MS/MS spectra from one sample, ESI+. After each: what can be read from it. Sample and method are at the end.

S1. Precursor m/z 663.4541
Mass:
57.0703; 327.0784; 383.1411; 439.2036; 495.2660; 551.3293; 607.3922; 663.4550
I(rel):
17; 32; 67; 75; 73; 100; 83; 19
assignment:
-; -; C22H24O4P+; C26H32O4P+; C30H40O4P+; C34H48O4P+; C38H56O4P+ loss of C4H8; C42H64O4P+ precursor
-> [M+H]+ of C42H63O4P. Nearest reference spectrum Tris(2,4-di-tert-butylphenyl)phosphate, CC(C)(C)c1ccc(OP(=O)(Oc2ccc(C(C)(C)C)cc2C(C)(C)C)Oc2ccc(C(C)(C)C)cc2C(C)(C)C)c(C(C)(C)C)c1; the fit is partial, so an isomer is as likely. RT = 22.2 min

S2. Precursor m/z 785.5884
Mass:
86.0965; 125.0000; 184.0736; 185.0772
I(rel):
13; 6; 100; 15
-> Not annotated. RT = 22.1 min

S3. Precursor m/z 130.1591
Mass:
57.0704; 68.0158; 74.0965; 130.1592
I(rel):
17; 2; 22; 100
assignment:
C4H9+ loss of C4H11N; -; C4H12N+ loss of C4H8; C8H20N+ precursor
-> Ion formula C8H20N+; adduct and structure open. Estimated probability 1.00. RT = 22.1 min

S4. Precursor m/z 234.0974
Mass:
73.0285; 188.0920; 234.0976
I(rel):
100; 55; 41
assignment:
C3H5O2+; C8H14NO4+ loss of CH2O2; C9H16NO6+ precursor
-> Ion formula C9H16NO6+; adduct and structure open. Estimated probability 0.99. RT = 22.2 min.
Structure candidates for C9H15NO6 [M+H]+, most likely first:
- 42% 2-[bis(2-formyloxyethyl)amino]ethyl formate, O=COCCN(CCOC=O)CCOC=O
- 5% 3-[bis(2-formyloxyethyl)amino]propanoic acid, O=COCCN(CCOC=O)CCC(=O)O
- 4% 3-[bis(2-carboxyethyl)amino]propanoic acid, O=C(O)CCN(CCC(=O)O)CCC(=O)O
- 49% not listed

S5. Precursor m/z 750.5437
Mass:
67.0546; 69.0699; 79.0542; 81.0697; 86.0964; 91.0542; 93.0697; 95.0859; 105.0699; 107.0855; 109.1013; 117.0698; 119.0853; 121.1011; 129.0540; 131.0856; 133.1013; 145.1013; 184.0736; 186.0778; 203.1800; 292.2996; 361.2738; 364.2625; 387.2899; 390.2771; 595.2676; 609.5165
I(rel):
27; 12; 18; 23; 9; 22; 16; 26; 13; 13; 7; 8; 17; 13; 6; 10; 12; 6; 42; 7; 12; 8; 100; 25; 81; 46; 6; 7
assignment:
C5H7+; C5H9+; C6H7+; C6H9+; C5H12N+; C7H7+; C7H9+; C7H11+; C8H9+; C8H11+; C8H13+; C9H9+; C9H11+; C9H13+; C6H9O3+; C10H11+; C10H13+; C11H13+; C5H15NO4P+; -; C15H23+; C20H38N+; C23H37O3+; C18H39NO4P+; C25H39O3+; C20H41NO4P+; -; -
-> Ion formula C43H77NO7P+; adduct and structure open. Likely class: Glycerophospholipids. Estimated probability 1.00. RT = 22.1 min

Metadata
Mass spectrometer: Q Exactive HF
Preparation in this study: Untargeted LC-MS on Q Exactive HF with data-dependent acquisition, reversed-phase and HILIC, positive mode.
Sample metadata: method: reversed-phase LC, positive mode, DDA; run type: pooled QC
Study: Metabolomics Workbench ST001429 - GNPS MYC regulates ribosome biogenesis and mitochondrial gene expression programs through its interaction with Host Cell Factor-1
Repository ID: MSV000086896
